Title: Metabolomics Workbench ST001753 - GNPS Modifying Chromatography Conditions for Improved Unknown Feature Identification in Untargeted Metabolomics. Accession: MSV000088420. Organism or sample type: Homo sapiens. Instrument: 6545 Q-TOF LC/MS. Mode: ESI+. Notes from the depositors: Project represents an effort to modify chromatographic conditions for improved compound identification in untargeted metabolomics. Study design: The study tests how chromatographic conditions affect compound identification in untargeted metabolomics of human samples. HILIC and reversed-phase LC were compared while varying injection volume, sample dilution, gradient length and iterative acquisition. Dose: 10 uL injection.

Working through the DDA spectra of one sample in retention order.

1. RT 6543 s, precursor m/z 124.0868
42.0340,0.61 (C2H4N+);43.0172,0.04;43.0534,0.01;59.0608,0.01;66.0335,0.13 (C4H4N+);68.0564,0.01;
81.0561,0.04;83.0599,0.67 (C4H7N2+);95.0606,0.02;96.0449,0.04;106.0649,0.04;107.0603,0.17 (C6H7N2+);
124.0864,1.00 (C6H10N3+ (precursor))
Assignment: Ion formula C6H10N3+; adduct and structure open.

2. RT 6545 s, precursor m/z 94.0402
40.0175,0.26 (C2H2N+);41.0259,0.12;67.0292,0.95 (C3H3N2+);67.0598,0.02;77.0139,0.06 (C4HN2+);94.0394,1.00 (C4H4N3+ (precursor))
Assignment: C4H4N3+; most likely C4H3N3 as [M+H]+. No structure assigned.
Candidates for C4H3N3 [M+H]+, with the chance of each: 2-(aminomethylidene)propanedinitrile, N#CC(C#N)=CN (0.25); 2-cyanoethanimidoyl cyanide, N#CCC(=N)C#N (0.09); 2-(cyanomethylideneamino)acetonitrile, N#CC=NCC#N (0.09); something else (0.57)

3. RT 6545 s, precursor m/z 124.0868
42.0339,0.57 (C2H4N+);58.0657,0.01;65.0384,0.01;66.0335,0.03 (C4H4N+);67.0527,0.01;68.0545,0.01;
70.0288,0.01;79.0519,0.02;80.0587,0.01;81.0660,0.02;83.0602,0.58 (C4H7N2+);106.0638,0.03;
107.0593,0.05 (C6H7N2+);124.0865,1.00 (C6H10N3+ (precursor))
Assignment: Ion formula C6H10N3+; adduct and structure open.

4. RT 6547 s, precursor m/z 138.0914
41.0371,0.01;42.0346,0.04 (C2H4N+);43.0177,0.02 (C2H3O+);53.0378,0.03 (C4H5+);66.0302,0.01;67.0541,0.03 (C5H7+);
77.0377,0.09 (C6H5+);79.0542,0.15 (C6H7+);82.0630,0.02;93.0686,0.01;94.0658,0.08 (C6H8N+);95.0723,0.13;
96.0800,0.02 (C6H10N+);104.0487,0.01;106.0625,0.03;108.0430,0.01;110.0962,0.09 (C7H12N+);120.0803,0.07 (C8H10N+);
121.0892,0.50 (C8H11N+•);123.0694,0.02;138.0917,1.00 (C8H12NO+ (precursor))
Assignment: C8H12NO+; most likely C8H11NO as [M+H]+. No structure assigned.
Candidates, with the chance of each: 2,4,6-Trimethylpyridine 1-oxide, Cc1cc(C)[n+]([O-])c(C)c1 as [M+H]+ (0.25); 1-hydroxy-2,4,5-trimethylpyridin-1-ium, Cc1cc(C)[n+](O)cc1C as [M]+ (0.13); 1-hydroxy-2,3,6-trimethylpyridin-1-ium, Cc1ccc(C)[n+](O)c1C as [M]+ (0.09); 1-hydroxy-2,3,4-trimethylpyridin-1-ium, Cc1cc[n+](O)c(C)c1C as [M]+ (0.07); 2,3,5-trimethyl-1-oxidopyridin-1-ium, Cc1cc(C)c(C)[n+]([O-])c1 as [M+H]+ (0.04); something else (0.42)

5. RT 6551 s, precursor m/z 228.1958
41.0387,0.27 (C3H5+);43.0183,0.20 (C2H3O+);55.0543,1.00 (C4H7+);67.0553,0.43;69.0688,0.13 (C5H9+);81.0702,0.94 (C6H9+);
81.1147,0.01;83.0499,0.08 (C5H7O+);83.0847,0.05 (C6H11+);85.0646,0.02;87.0409,0.07;93.0685,0.15;
93.0910,0.03;95.0846,0.59 (C7H11+);97.0630,0.28;97.0977,0.17;99.0765,0.11;105.0696,0.48 (C8H9+);
105.1070,0.03;109.1003,0.52 (C8H13+);109.1415,0.01;118.0640,0.29;119.0852,0.18 (C9H11+);149.1339,0.06;
165.1668,0.25;172.1216,0.46;172.1763,0.04;186.9888,0.13;188.0972,0.20;211.1175,0.08
Assignment: Ion formula C13H26NO2+; adduct and structure open.

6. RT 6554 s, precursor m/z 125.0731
42.0340,1.00 (C2H4N+);43.0178,0.07 (C2H3O+);43.0295,0.08;55.0531,0.03;58.0649,0.08 (C3H8N+);66.0327,0.02;
67.0181,0.04 (C4H3O+);67.0368,0.06;80.0482,0.02;83.0605,0.10 (C4H7N2+);84.0441,0.42 (C4H6NO+);84.0624,0.12;
106.0520,0.05;107.0594,0.09 (C6H7N2+);108.0631,0.07;108.0813,0.06;125.0745,0.29
Assignment: Ion formula C6H9N2O+; adduct and structure open.

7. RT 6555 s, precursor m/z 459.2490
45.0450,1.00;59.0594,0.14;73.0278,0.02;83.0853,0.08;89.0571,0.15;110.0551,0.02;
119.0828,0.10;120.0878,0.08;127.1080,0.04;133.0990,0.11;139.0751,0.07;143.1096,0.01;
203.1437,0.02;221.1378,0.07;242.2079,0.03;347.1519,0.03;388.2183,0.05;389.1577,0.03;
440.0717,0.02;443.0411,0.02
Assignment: No annotation.

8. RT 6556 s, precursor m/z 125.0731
41.0393,0.15 (C3H5+);42.0341,0.80 (C2H4N+);43.0176,0.06 (C2H3O+);43.0300,0.09;69.0307,0.06;79.0545,0.14;
83.0595,0.09 (C4H7N2+);84.0443,1.00 (C4H6NO+);84.8729,0.03;91.0525,0.08;96.0677,0.03;97.0760,0.06 (C5H9N2+);
108.0781,0.05;110.0806,0.04
Assignment: Ion formula C6H9N2O+; adduct and structure open.

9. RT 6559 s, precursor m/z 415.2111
43.0166,0.07;45.0442,0.14;57.0326,0.08 (C3H5O+);59.0615,0.04;69.0336,0.07 (C4H5O+);100.1105,0.11;
111.0450,0.15;119.0852,1.00 (C9H11+);119.1277,0.01;120.0863,0.03;123.0374,0.04;133.0633,0.06;
133.0860,0.15;135.0803,0.28 (C9H11O+);135.9204,0.03;135.9344,0.01;155.1044,0.07;157.0846,0.07;
208.1009,0.06;224.0945,0.10;240.0429,0.02;267.1237,0.06;272.1603,0.08
Assignment: Ion formula C24H31O6+; adduct and structure open.

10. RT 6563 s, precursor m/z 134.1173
42.0340,0.03;43.0542,0.08 (C3H7+);44.0487,0.01;45.0336,0.03;58.0650,0.19 (C3H8N+);64.9276,0.13;
79.0547,0.02;86.0961,1.00 (C5H12N+);106.0631,0.01;107.0606,0.07;134.1172,0.13 (C6H16NO2+ (precursor))
Assignment: Ion formula C6H16NO2+; adduct and structure open.

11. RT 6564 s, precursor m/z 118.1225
42.0335,0.04;44.0499,1.00 (C2H6N+);45.0336,0.50 (C2H5O+);46.0651,0.03 (C2H8N+);57.0578,0.05;58.0643,0.30 (C3H8N+);
59.0731,0.64;70.0629,0.01;72.0607,0.05;72.0808,0.78 (C4H10N+);74.0967,0.41 (C4H12N+);85.0880,0.05;
90.0913,0.03;100.1117,0.58 (C6H14N+);104.1349,0.01;116.1072,0.01;118.1220,0.30 (C6H16NO+ (precursor))
Assignment: [M+H]+, C6H15NO, C(C)N(CC)CCO, N,N-Diethylethanolamine [level 2]

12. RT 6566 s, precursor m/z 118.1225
42.0338,0.08;43.0177,0.04;44.0501,1.00 (C2H6N+);45.0336,0.52 (C2H5O+);46.0652,0.22 (C2H8N+);58.0650,0.46 (C3H8N+);
59.0732,0.41;72.0807,0.89 (C4H10N+);74.0958,0.35 (C4H12N+);80.0367,0.03;90.0898,0.01;98.0952,0.02;
100.1122,0.87 (C6H14N+);118.1218,0.40 (C6H16NO+ (precursor))
Assignment: Putatively N,N-Diethylethanolamine (C6H15NO, [M+H]+): C(CO)N(CC)CC

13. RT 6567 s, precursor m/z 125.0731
42.0342,1.00 (C2H4N+);43.0174,0.04 (C2H3O+);43.0256,0.02;54.0328,0.03;55.0530,0.04;67.0543,0.10 (C5H7+);
69.0322,0.04;69.0681,0.09;79.0157,0.09;83.0604,0.39 (C4H7N2+);84.0442,0.94 (C4H6NO+);84.0641,0.21;
84.0808,0.06;95.0574,0.02;108.0437,0.04;125.0696,0.40 (C6H9N2O+ (precursor))
Assignment: Ion formula C6H9N2O+; adduct and structure open.

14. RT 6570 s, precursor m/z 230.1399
42.0340,0.22 (C2H4N+);44.0495,0.08 (C2H6N+);58.0644,0.06 (C3H8N+);66.0335,0.04 (C4H4N+);71.0862,0.03 (C5H11+);81.0697,0.02 (C6H9+);
82.0653,0.13 (C5H8N+);83.0613,0.05;85.0990,0.02;96.0909,0.01;107.0613,0.04;124.0867,0.39 (C6H10N3+);
130.0864,0.01;135.0444,0.01;148.0849,0.06;149.0815,0.14 (C7H9N4+);189.1117,0.03;212.2301,0.01;
213.1090,0.02;230.1399,1.00 (C12H16N5+ (precursor))
Assignment: Ion formula C12H16N5+; adduct and structure open. Likely class: Diazines.

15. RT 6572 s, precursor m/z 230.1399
42.0332,0.03 (C2H4N+);43.0555,0.01;44.0494,0.02 (C2H6N+);45.0326,0.01;57.0699,0.06 (C4H9+);66.0320,0.03;
71.0856,0.03 (C5H11+);72.0466,0.06;79.0536,0.03 (C6H7+);82.0645,0.20 (C5H8N+);107.0593,0.22 (C6H7N2+);115.0922,0.02;
124.0860,0.24 (C6H10N3+);131.0579,0.03;148.0883,0.10;149.0822,0.09 (C7H9N4+);172.0842,0.01;189.1136,0.07 (C10H13N4+);
230.1391,1.00 (C12H16N5+ (precursor))
Assignment: Ion formula C12H16N5+; adduct and structure open.

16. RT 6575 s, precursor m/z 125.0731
41.0383,0.22 (C3H5+);41.9922,0.01;42.0337,1.00 (C2H4N+);43.0183,0.13 (C2H3O+);43.0378,0.08;43.0527,0.09;
44.0129,0.05 (CH2NO+);44.0312,0.05;55.0531,0.03;57.0709,0.05;66.0345,0.31 (C4H4N+);67.0519,0.07;
69.0443,0.07 (C3H5N2+);69.0692,0.04 (C5H9+);77.0380,0.06;82.0608,0.05;83.0613,0.21;84.0454,0.78;
96.0673,0.04;107.0605,0.22 (C6H7N2+);125.0704,0.34 (C6H9N2O+ (precursor))
Assignment: Ion formula C6H9N2O+; adduct and structure open.

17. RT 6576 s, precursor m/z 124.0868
41.0397,0.02;42.0341,0.60 (C2H4N+);43.0171,0.02;59.0591,0.01;66.0332,0.08 (C4H4N+);68.0576,0.03;
79.0525,0.03;81.0433,0.01;83.0604,0.51 (C4H7N2+);94.0668,0.01;106.0645,0.05;107.0640,0.07;
122.0220,0.01;124.0864,1.00 (C6H10N3+ (precursor))
Assignment: Ion formula C6H10N3+; adduct and structure open.

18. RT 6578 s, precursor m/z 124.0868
42.0342,0.64 (C2H4N+);59.0600,0.04 (C2H7N2+);66.0343,0.10 (C4H4N+);77.0393,0.02;81.0556,0.02;81.0693,0.02;
83.0606,0.79 (C4H7N2+);106.0632,0.01;107.0618,0.16;124.0868,1.00 (C6H10N3+ (precursor))
Assignment: Ion formula C6H10N3+; adduct and structure open.
